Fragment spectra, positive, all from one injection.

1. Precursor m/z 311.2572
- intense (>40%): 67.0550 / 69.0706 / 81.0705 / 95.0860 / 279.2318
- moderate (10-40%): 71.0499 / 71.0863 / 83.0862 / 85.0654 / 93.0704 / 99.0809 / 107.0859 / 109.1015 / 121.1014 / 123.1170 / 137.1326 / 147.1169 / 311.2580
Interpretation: Ion formula C19H35O3+; adduct and structure open. Likely class: Fatty Acyls. Confidence 1.00. RT = 11.8 min.
Annotated peaks: m/z 67.0550 C5H7+; m/z 69.0706 C5H9+; m/z 71.0499 C4H7O+; m/z 71.0863 C5H11+; m/z 81.0705 C6H9+; m/z 83.0862 C6H11+; m/z 85.0654 C5H9O+; m/z 93.0704 C7H9+; m/z 95.0860 C7H11+; m/z 99.0809 C6H11O+; m/z 107.0859 C8H11+; m/z 109.1015 C8H13+; m/z 121.1014 C9H13+; m/z 123.1170 C9H15+; m/z 137.1326 C10H17+; m/z 147.1169 C11H15+; m/z 279.2318 C18H31O2+ loss of CH4O; m/z 311.2580 C19H35O3+ precursor

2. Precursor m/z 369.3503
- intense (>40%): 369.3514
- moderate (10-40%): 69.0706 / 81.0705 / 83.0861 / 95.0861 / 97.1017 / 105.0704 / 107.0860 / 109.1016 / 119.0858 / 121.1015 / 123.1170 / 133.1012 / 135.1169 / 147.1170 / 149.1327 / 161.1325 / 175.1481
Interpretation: Ion formula C27H45+; adduct and structure open. Likely class: Steroids and steroid derivatives. Possibly formed in the source. Confidence 1.00. RT = 12.4 min.
Annotated peaks: m/z 69.0706 C5H9+; m/z 81.0705 C6H9+; m/z 83.0861 C6H11+; m/z 95.0861 C7H11+; m/z 97.1017 C7H13+; m/z 105.0704 C8H9+; m/z 107.0860 C8H11+; m/z 109.1016 C8H13+; m/z 119.0858 C9H11+; m/z 121.1015 C9H13+; m/z 123.1170 C9H15+; m/z 133.1012 C10H13+; m/z 135.1169 C10H15+; m/z 147.1170 C11H15+; m/z 149.1327 C11H17+; m/z 161.1325 C12H17+; m/z 175.1481 C13H19+; m/z 369.3514 C27H45+ precursor

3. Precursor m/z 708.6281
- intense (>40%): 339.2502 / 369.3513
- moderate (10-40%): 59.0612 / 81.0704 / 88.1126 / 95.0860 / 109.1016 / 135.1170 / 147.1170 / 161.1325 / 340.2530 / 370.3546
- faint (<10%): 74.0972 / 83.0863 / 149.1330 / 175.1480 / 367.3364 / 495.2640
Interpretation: Ion C47H82NO3+, likely [M+NH4]+ of C47H78O3; structure open. Likely class: Steroids and steroid derivatives. Confidence 0.96. RT = 11.7 min.
Annotated peaks: m/z 81.0704 C6H9+; m/z 83.0863 C6H11+; m/z 95.0860 C7H11+; m/z 109.1016 C8H13+; m/z 135.1170 C10H15+; m/z 147.1170 C11H15+; m/z 149.1330 C11H17+; m/z 161.1325 C12H17+; m/z 175.1480 C13H19+; m/z 367.3364 C27H43+; m/z 369.3513 C27H45+

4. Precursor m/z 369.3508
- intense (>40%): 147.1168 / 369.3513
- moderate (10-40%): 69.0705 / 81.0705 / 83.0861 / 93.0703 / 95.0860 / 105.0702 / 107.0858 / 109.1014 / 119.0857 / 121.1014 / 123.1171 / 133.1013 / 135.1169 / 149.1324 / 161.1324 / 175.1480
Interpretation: Ion formula C27H45+; adduct and structure open. Likely class: Steroids and steroid derivatives. Possibly formed in the source. Confidence 1.00. RT = 13.0 min.
Annotated peaks: m/z 69.0705 C5H9+; m/z 81.0705 C6H9+; m/z 83.0861 C6H11+; m/z 93.0703 C7H9+; m/z 95.0860 C7H11+; m/z 105.0702 C8H9+; m/z 107.0858 C8H11+; m/z 109.1014 C8H13+; m/z 119.0857 C9H11+; m/z 121.1014 C9H13+; m/z 123.1171 C9H15+; m/z 133.1013 C10H13+; m/z 135.1169 C10H15+; m/z 147.1168 C11H15+; m/z 149.1324 C11H17+; m/z 161.1324 C12H17+; m/z 175.1480 C13H19+; m/z 369.3513 C27H45+ precursor

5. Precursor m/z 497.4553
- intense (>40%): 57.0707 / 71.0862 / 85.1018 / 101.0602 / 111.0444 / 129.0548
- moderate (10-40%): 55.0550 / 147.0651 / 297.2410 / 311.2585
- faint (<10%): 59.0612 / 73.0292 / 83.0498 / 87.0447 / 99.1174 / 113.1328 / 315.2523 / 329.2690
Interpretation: Ion formula C31H61O4+; adduct and structure open. Likely class: Fatty Acyls. Confidence 0.99. RT = 12.9 min.
Annotated peaks: m/z 55.0550 C4H7+; m/z 57.0707 C4H9+; m/z 71.0862 C5H11+; m/z 73.0292 C3H5O2+; m/z 83.0498 C5H7O+; m/z 85.1018 C6H13+; m/z 99.1174 C7H15+; m/z 101.0602 C5H9O2+; m/z 111.0444 C6H7O2+; m/z 113.1328 C8H17+; m/z 129.0548 C6H9O3+; m/z 147.0651 C6H11O4+; m/z 311.2585 C19H35O3+

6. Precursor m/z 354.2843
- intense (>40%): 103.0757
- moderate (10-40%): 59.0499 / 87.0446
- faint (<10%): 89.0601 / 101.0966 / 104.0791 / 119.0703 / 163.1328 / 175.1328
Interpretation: Ion C17H40NO6+, likely [M+NH4]+ of C17H36O6; structure open. Confidence 0.95. RT = 12.4 min.
Possible structures for C17H36O6 [M+NH4]+ (probability): CCCCOCCOCCOCOCCOCCOCCCC, p=42%; something else, p=58%
Annotated peaks: m/z 59.0499 C3H7O+; m/z 87.0446 C4H7O2+; m/z 103.0757 C5H11O2+; m/z 175.1328 C9H19O3+

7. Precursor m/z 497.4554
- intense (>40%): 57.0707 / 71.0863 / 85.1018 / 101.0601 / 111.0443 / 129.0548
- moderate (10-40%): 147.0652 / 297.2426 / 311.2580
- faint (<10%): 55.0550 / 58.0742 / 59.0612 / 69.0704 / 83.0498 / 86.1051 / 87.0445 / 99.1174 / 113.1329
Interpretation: Ion formula C31H61O4+; adduct and structure open. Likely class: Fatty Acyls. Confidence 0.99. RT = 12.7 min.
Annotated peaks: m/z 55.0550 C4H7+; m/z 57.0707 C4H9+; m/z 69.0704 C5H9+; m/z 71.0863 C5H11+; m/z 83.0498 C5H7O+; m/z 85.1018 C6H13+; m/z 99.1174 C7H15+; m/z 101.0601 C5H9O2+; m/z 111.0443 C6H7O2+; m/z 113.1329 C8H17+; m/z 129.0548 C6H9O3+; m/z 147.0652 C6H11O4+; m/z 297.2426 C18H33O3+; m/z 311.2580 C19H35O3+

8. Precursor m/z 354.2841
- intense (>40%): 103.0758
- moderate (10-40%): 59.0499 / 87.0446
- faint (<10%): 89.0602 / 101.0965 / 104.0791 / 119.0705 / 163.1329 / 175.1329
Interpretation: Ion C17H40NO6+, likely [M+NH4]+ of C17H36O6; structure open. Likely class: Organooxygen compounds. Confidence 0.95. RT = 12.6 min.
Possible structures for C17H36O6 [M+NH4]+ (probability): CCCCOCCOCCOCOCCOCCOCCCC, p=42%; something else, p=58%
Annotated peaks: m/z 59.0499 C3H7O+; m/z 87.0446 C4H7O2+; m/z 103.0758 C5H11O2+; m/z 175.1329 C9H19O3+

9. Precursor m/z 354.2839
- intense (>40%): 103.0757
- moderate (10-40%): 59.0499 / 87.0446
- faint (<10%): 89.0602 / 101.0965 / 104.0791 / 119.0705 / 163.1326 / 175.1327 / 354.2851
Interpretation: Ion C17H40NO6+, likely [M+NH4]+ of C17H36O6; structure open. Likely class: Organooxygen compounds. Confidence 0.95. RT = 12.2 min.
Possible structures for C17H36O6 [M+NH4]+ (probability): CCCCOCCOCCOCOCCOCCOCCCC, p=42%; something else, p=58%
Annotated peaks: m/z 59.0499 C3H7O+; m/z 87.0446 C4H7O2+; m/z 103.0757 C5H11O2+; m/z 175.1327 C9H19O3+; m/z 354.2851 C17H40NO6+ precursor

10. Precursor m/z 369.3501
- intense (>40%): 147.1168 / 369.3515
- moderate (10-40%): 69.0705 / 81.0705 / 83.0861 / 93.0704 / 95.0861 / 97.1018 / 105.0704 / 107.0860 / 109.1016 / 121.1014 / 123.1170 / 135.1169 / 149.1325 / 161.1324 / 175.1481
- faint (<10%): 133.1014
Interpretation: Ion formula C27H45+; adduct and structure open. Likely class: Steroids and steroid derivatives. Possibly formed in the source. Confidence 1.00. RT = 11.9 min.
Annotated peaks: m/z 69.0705 C5H9+; m/z 81.0705 C6H9+; m/z 83.0861 C6H11+; m/z 93.0704 C7H9+; m/z 95.0861 C7H11+; m/z 97.1018 C7H13+; m/z 105.0704 C8H9+; m/z 107.0860 C8H11+; m/z 109.1016 C8H13+; m/z 121.1014 C9H13+; m/z 123.1170 C9H15+; m/z 133.1014 C10H13+; m/z 135.1169 C10H15+; m/z 147.1168 C11H15+; m/z 149.1325 C11H17+; m/z 161.1324 C12H17+; m/z 175.1481 C13H19+; m/z 369.3515 C27H45+ precursor

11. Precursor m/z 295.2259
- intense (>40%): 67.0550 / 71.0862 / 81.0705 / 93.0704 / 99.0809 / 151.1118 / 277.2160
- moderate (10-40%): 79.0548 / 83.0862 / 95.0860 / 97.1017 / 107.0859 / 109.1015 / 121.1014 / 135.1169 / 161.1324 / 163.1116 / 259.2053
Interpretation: Ion formula C18H31O3+; adduct and structure open. Confidence 1.00. RT = 11.8 min.
Annotated peaks: m/z 67.0550 C5H7+; m/z 71.0862 C5H11+; m/z 79.0548 C6H7+; m/z 81.0705 C6H9+; m/z 83.0862 C6H11+; m/z 93.0704 C7H9+; m/z 95.0860 C7H11+; m/z 97.1017 C7H13+; m/z 99.0809 C6H11O+; m/z 107.0859 C8H11+; m/z 109.1015 C8H13+; m/z 121.1014 C9H13+; m/z 135.1169 C10H15+; m/z 151.1118 C10H15O+; m/z 161.1324 C12H17+; m/z 163.1116 C11H15O+; m/z 259.2053 C18H27O+ loss of 2 H2O; m/z 277.2160 C18H29O2+ loss of H2O

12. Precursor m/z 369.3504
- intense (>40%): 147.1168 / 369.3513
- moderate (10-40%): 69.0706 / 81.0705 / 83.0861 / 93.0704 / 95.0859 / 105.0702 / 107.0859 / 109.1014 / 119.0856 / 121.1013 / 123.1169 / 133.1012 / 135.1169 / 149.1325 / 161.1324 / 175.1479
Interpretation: Ion formula C27H45+; adduct and structure open. Likely class: Steroids and steroid derivatives. Possibly formed in the source. Confidence 1.00. RT = 12.5 min.
Annotated peaks: m/z 69.0706 C5H9+; m/z 81.0705 C6H9+; m/z 83.0861 C6H11+; m/z 93.0704 C7H9+; m/z 95.0859 C7H11+; m/z 105.0702 C8H9+; m/z 107.0859 C8H11+; m/z 109.1014 C8H13+; m/z 119.0856 C9H11+; m/z 121.1013 C9H13+; m/z 123.1169 C9H15+; m/z 133.1012 C10H13+; m/z 135.1169 C10H15+; m/z 147.1168 C11H15+; m/z 149.1325 C11H17+; m/z 161.1324 C12H17+; m/z 175.1479 C13H19+; m/z 369.3513 C27H45+ precursor

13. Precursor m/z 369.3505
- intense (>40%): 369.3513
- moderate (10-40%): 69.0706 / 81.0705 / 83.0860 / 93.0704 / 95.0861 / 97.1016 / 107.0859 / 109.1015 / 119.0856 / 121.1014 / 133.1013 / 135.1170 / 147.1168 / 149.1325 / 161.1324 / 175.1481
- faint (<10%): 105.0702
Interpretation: Ion formula C27H45+; adduct and structure open. Likely class: Steroids and steroid derivatives. Possibly formed in the source. Confidence 1.00. RT = 12.0 min.
Annotated peaks: m/z 69.0706 C5H9+; m/z 81.0705 C6H9+; m/z 83.0860 C6H11+; m/z 93.0704 C7H9+; m/z 95.0861 C7H11+; m/z 97.1016 C7H13+; m/z 105.0702 C8H9+; m/z 107.0859 C8H11+; m/z 109.1015 C8H13+; m/z 119.0856 C9H11+; m/z 121.1014 C9H13+; m/z 133.1013 C10H13+; m/z 135.1170 C10H15+; m/z 147.1168 C11H15+; m/z 149.1325 C11H17+; m/z 161.1324 C12H17+; m/z 175.1481 C13H19+; m/z 369.3513 C27H45+ precursor

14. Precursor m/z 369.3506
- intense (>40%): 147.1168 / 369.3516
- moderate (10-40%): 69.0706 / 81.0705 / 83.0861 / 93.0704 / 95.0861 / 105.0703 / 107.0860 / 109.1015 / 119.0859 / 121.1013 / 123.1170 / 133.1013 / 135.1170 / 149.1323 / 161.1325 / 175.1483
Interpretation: Ion formula C27H45+; adduct and structure open. Likely class: Steroids and steroid derivatives. Possibly formed in the source. Confidence 1.00. RT = 12.7 min.
Annotated peaks: m/z 69.0706 C5H9+; m/z 81.0705 C6H9+; m/z 83.0861 C6H11+; m/z 93.0704 C7H9+; m/z 95.0861 C7H11+; m/z 105.0703 C8H9+; m/z 107.0860 C8H11+; m/z 109.1015 C8H13+; m/z 119.0859 C9H11+; m/z 121.1013 C9H13+; m/z 123.1170 C9H15+; m/z 133.1013 C10H13+; m/z 135.1170 C10H15+; m/z 147.1168 C11H15+; m/z 149.1323 C11H17+; m/z 161.1325 C12H17+; m/z 175.1483 C13H19+; m/z 369.3516 C27H45+ precursor

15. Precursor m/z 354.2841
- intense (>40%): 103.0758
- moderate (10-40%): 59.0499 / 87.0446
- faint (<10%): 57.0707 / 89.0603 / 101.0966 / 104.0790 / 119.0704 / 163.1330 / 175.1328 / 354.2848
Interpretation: Ion C17H40NO6+, likely [M+NH4]+ of C17H36O6; structure open. Likely class: Organooxygen compounds. Confidence 0.95. RT = 12.7 min.
Possible structures for C17H36O6 [M+NH4]+ (probability): CCCCOCCOCCOCOCCOCCOCCCC, p=42%; something else, p=58%
Annotated peaks: m/z 59.0499 C3H7O+; m/z 87.0446 C4H7O2+; m/z 103.0758 C5H11O2+; m/z 175.1328 C9H19O3+; m/z 354.2848 C17H40NO6+ precursor

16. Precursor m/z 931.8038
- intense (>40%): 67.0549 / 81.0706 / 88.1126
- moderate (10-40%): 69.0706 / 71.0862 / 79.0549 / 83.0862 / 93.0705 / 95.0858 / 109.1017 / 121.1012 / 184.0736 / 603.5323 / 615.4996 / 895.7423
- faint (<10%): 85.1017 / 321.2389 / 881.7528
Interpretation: Ion formula C57H107N2O7+; adduct and structure open. This ion alone may not settle the call. Confidence 0.92. RT = 12.0 min.
Annotated peaks: m/z 67.0549 C5H7+; m/z 69.0706 C5H9+; m/z 71.0862 C5H11+; m/z 79.0549 C6H7+; m/z 81.0706 C6H9+; m/z 83.0862 C6H11+; m/z 85.1017 C6H13+; m/z 88.1126 C5H14N+; m/z 93.0705 C7H9+; m/z 95.0858 C7H11+; m/z 109.1017 C8H13+; m/z 121.1012 C9H13+; m/z 321.2389 C15H33N2O5+; m/z 603.5323 C34H71N2O6+

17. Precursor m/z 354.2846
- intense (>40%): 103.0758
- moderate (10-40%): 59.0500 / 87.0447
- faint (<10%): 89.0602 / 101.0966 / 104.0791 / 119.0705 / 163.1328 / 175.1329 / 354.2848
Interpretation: Ion C17H40NO6+, likely [M+NH4]+ of C17H36O6; structure open. Likely class: Organooxygen compounds. Confidence 0.95. RT = 12.1 min.
Possible structures for C17H36O6 [M+NH4]+ (probability): CCCCOCCOCCOCOCCOCCOCCCC, p=42%; something else, p=58%
Annotated peaks: m/z 59.0500 C3H7O+; m/z 87.0447 C4H7O2+; m/z 103.0758 C5H11O2+; m/z 175.1329 C9H19O3+; m/z 354.2848 C17H40NO6+ precursor

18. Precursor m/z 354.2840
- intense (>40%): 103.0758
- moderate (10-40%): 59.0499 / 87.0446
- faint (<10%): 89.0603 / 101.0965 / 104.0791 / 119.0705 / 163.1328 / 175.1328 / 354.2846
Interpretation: Ion C17H40NO6+, likely [M+NH4]+ of C17H36O6; structure open. Likely class: Organooxygen compounds. Confidence 0.95. RT = 11.8 min.
Possible structures for C17H36O6 [M+NH4]+ (probability): CCCCOCCOCCOCOCCOCCOCCCC, p=42%; something else, p=58%
Annotated peaks: m/z 59.0499 C3H7O+; m/z 87.0446 C4H7O2+; m/z 103.0758 C5H11O2+; m/z 175.1328 C9H19O3+; m/z 354.2846 C17H40NO6+ precursor

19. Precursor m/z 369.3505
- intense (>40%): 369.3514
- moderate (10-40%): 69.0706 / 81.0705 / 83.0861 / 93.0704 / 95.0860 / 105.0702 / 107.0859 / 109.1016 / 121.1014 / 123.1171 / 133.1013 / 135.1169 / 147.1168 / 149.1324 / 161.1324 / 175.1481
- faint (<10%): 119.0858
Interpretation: Ion formula C27H45+; adduct and structure open. Likely class: Steroids and steroid derivatives. Possibly formed in the source. Confidence 1.00. RT = 11.7 min.
Annotated peaks: m/z 69.0706 C5H9+; m/z 81.0705 C6H9+; m/z 83.0861 C6H11+; m/z 93.0704 C7H9+; m/z 95.0860 C7H11+; m/z 105.0702 C8H9+; m/z 107.0859 C8H11+; m/z 109.1016 C8H13+; m/z 119.0858 C9H11+; m/z 121.1014 C9H13+; m/z 123.1171 C9H15+; m/z 133.1013 C10H13+; m/z 135.1169 C10H15+; m/z 147.1168 C11H15+; m/z 149.1324 C11H17+; m/z 161.1324 C12H17+; m/z 175.1481 C13H19+; m/z 369.3514 C27H45+ precursor

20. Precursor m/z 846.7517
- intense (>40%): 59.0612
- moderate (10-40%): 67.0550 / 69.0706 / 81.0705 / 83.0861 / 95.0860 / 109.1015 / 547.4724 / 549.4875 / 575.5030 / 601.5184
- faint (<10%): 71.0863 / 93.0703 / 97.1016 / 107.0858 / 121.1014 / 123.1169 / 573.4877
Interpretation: triacylglycerol; TG 50:3; C53H96O6; [M+NH4]+. RT = 12.7 min.
Annotated peaks: m/z 67.0550 C5H7+; m/z 69.0706 C5H9+; m/z 71.0863 C5H11+; m/z 81.0705 C6H9+; m/z 83.0861 C6H11+; m/z 93.0703 C7H9+; m/z 95.0860 C7H11+; m/z 97.1016 C7H13+; m/z 107.0858 C8H11+; m/z 109.1015 C8H13+; m/z 121.1014 C9H13+; m/z 123.1169 C9H15+; m/z 547.4724 C35H63O4+; m/z 549.4875 C35H65O4+; m/z 573.4877 C37H65O4+; m/z 575.5030 C37H67O4+; m/z 601.5184 C39H69O4+

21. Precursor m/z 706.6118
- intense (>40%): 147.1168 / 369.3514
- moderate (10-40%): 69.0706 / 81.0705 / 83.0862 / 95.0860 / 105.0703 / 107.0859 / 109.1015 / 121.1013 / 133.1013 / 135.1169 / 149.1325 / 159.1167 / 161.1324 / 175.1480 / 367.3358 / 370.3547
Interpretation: [M+NH4]+ of CE 20:4;O, C47H76O3. Confidence 0.93. RT = 12.1 min.
Annotated peaks: m/z 69.0706 C5H9+; m/z 81.0705 C6H9+; m/z 83.0862 C6H11+; m/z 95.0860 C7H11+; m/z 105.0703 C8H9+; m/z 107.0859 C8H11+; m/z 109.1015 C8H13+; m/z 121.1013 C9H13+; m/z 133.1013 C10H13+; m/z 135.1169 C10H15+; m/z 147.1168 C11H15+; m/z 149.1325 C11H17+; m/z 159.1167 C12H15+; m/z 161.1324 C12H17+; m/z 175.1480 C13H19+; m/z 367.3358 C27H43+; m/z 369.3514 C27H45+

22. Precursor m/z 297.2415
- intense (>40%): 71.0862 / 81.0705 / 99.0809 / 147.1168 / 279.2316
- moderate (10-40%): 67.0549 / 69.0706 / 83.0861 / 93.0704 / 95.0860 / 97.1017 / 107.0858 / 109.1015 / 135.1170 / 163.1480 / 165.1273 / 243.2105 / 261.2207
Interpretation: Ion formula C18H33O3+; adduct and structure open. Confidence 1.00. RT = 12.2 min.
Annotated peaks: m/z 67.0549 C5H7+; m/z 69.0706 C5H9+; m/z 71.0862 C5H11+; m/z 81.0705 C6H9+; m/z 83.0861 C6H11+; m/z 93.0704 C7H9+; m/z 95.0860 C7H11+; m/z 97.1017 C7H13+; m/z 99.0809 C6H11O+; m/z 107.0858 C8H11+; m/z 109.1015 C8H13+; m/z 135.1170 C10H15+; m/z 147.1168 C11H15+; m/z 163.1480 C12H19+; m/z 165.1273 C11H17O+; m/z 243.2105 C18H27+ loss of 3 H2O; m/z 261.2207 C18H29O+ loss of 2 H2O; m/z 279.2316 C18H31O2+ loss of H2O

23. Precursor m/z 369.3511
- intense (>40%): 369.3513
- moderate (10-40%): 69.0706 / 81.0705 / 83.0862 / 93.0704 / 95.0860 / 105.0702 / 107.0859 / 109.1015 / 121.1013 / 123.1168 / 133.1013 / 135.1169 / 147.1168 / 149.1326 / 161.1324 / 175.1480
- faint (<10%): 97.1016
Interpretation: Ion formula C27H45+; adduct and structure open. Likely class: Steroids and steroid derivatives. Possibly formed in the source. Confidence 1.00. RT = 11.6 min.
Annotated peaks: m/z 69.0706 C5H9+; m/z 81.0705 C6H9+; m/z 83.0862 C6H11+; m/z 93.0704 C7H9+; m/z 95.0860 C7H11+; m/z 97.1016 C7H13+; m/z 105.0702 C8H9+; m/z 107.0859 C8H11+; m/z 109.1015 C8H13+; m/z 121.1013 C9H13+; m/z 123.1168 C9H15+; m/z 133.1013 C10H13+; m/z 135.1169 C10H15+; m/z 147.1168 C11H15+; m/z 149.1326 C11H17+; m/z 161.1324 C12H17+; m/z 175.1480 C13H19+; m/z 369.3513 C27H45+ precursor

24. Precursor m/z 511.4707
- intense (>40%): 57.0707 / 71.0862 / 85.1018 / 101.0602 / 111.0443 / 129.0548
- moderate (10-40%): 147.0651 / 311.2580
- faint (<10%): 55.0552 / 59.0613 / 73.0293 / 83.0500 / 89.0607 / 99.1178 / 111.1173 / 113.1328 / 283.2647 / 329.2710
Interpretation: Ion formula C32H63O4+; adduct and structure open. Likely class: Fatty Acyls. Confidence 0.99. RT = 12.7 min.
Annotated peaks: m/z 57.0707 C4H9+; m/z 71.0862 C5H11+; m/z 83.0500 C5H7O+; m/z 85.1018 C6H13+; m/z 99.1178 C7H15+; m/z 101.0602 C5H9O2+; m/z 111.0443 C6H7O2+; m/z 129.0548 C6H9O3+; m/z 147.0651 C6H11O4+; m/z 311.2580 C19H35O3+

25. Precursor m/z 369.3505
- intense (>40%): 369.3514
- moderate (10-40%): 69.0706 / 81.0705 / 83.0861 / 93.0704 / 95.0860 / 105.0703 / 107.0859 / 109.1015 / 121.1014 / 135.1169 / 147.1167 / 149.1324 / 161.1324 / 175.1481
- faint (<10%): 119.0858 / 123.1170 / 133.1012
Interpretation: Ion formula C27H45+; adduct and structure open. Possibly formed in the source. Confidence 1.00. RT = 12.8 min.
Annotated peaks: m/z 69.0706 C5H9+; m/z 81.0705 C6H9+; m/z 83.0861 C6H11+; m/z 93.0704 C7H9+; m/z 95.0860 C7H11+; m/z 105.0703 C8H9+; m/z 107.0859 C8H11+; m/z 109.1015 C8H13+; m/z 119.0858 C9H11+; m/z 121.1014 C9H13+; m/z 123.1170 C9H15+; m/z 133.1012 C10H13+; m/z 135.1169 C10H15+; m/z 147.1167 C11H15+; m/z 149.1324 C11H17+; m/z 161.1324 C12H17+; m/z 175.1481 C13H19+; m/z 369.3514 C27H45+ precursor

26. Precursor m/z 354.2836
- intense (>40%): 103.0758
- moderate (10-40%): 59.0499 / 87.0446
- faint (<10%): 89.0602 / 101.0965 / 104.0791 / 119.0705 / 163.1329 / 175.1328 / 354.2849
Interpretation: Ion C17H40NO6+, likely [M+NH4]+ of C17H36O6; structure open. Likely class: Organooxygen compounds. Confidence 0.95. RT = 11.9 min.
Possible structures for C17H36O6 [M+NH4]+ (probability): CCCCOCCOCCOCOCCOCCOCCCC, p=42%; something else, p=58%
Annotated peaks: m/z 59.0499 C3H7O+; m/z 87.0446 C4H7O2+; m/z 103.0758 C5H11O2+; m/z 175.1328 C9H19O3+; m/z 354.2849 C17H40NO6+ precursor

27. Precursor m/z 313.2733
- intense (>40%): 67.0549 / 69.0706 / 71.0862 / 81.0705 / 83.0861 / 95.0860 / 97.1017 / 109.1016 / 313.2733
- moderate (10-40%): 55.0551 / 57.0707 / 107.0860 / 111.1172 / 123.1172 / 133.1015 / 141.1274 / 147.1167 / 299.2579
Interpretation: Ion formula C19H37O3+; adduct and structure open. Likely class: Fatty Acyls. Confidence 1.00. RT = 12.1 min.
Annotated peaks: m/z 55.0551 C4H7+; m/z 57.0707 C4H9+; m/z 67.0549 C5H7+; m/z 69.0706 C5H9+; m/z 71.0862 C5H11+; m/z 81.0705 C6H9+; m/z 83.0861 C6H11+; m/z 95.0860 C7H11+; m/z 97.1017 C7H13+; m/z 107.0860 C8H11+; m/z 109.1016 C8H13+; m/z 111.1172 C8H15+; m/z 123.1172 C9H15+; m/z 133.1015 C10H13+; m/z 141.1274 C9H17O+; m/z 147.1167 C11H15+; m/z 299.2579 C18H35O3+ loss of CH2; m/z 313.2733 C19H37O3+ precursor

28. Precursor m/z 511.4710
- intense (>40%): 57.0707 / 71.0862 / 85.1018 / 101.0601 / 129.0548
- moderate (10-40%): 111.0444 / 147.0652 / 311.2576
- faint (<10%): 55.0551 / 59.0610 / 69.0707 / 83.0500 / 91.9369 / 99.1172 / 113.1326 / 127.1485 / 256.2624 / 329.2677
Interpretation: Ion formula C32H63O4+; adduct and structure open. Likely class: Fatty Acyls. Confidence 0.98. RT = 12.9 min.
Annotated peaks: m/z 55.0551 C4H7+; m/z 57.0707 C4H9+; m/z 71.0862 C5H11+; m/z 83.0500 C5H7O+; m/z 85.1018 C6H13+; m/z 99.1172 C7H15+; m/z 101.0601 C5H9O2+; m/z 111.0444 C6H7O2+; m/z 113.1326 C8H17+; m/z 127.1485 C9H19+; m/z 129.0548 C6H9O3+; m/z 147.0652 C6H11O4+; m/z 311.2576 C19H35O3+; m/z 329.2677 C19H37O4+

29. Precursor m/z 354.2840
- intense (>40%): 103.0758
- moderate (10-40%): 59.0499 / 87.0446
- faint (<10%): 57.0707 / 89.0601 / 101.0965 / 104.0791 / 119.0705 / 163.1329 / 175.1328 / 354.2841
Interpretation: Ion C17H40NO6+, likely [M+NH4]+ of C17H36O6; structure open. Likely class: Organooxygen compounds. Confidence 0.95. RT = 12.9 min.
Possible structures for C17H36O6 [M+NH4]+ (probability): CCCCOCCOCCOCOCCOCCOCCCC, p=42%; something else, p=58%
Annotated peaks: m/z 59.0499 C3H7O+; m/z 87.0446 C4H7O2+; m/z 103.0758 C5H11O2+; m/z 175.1328 C9H19O3+; m/z 354.2841 C17H40NO6+ precursor

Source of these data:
Sample origin: Homo sapiens
Preparation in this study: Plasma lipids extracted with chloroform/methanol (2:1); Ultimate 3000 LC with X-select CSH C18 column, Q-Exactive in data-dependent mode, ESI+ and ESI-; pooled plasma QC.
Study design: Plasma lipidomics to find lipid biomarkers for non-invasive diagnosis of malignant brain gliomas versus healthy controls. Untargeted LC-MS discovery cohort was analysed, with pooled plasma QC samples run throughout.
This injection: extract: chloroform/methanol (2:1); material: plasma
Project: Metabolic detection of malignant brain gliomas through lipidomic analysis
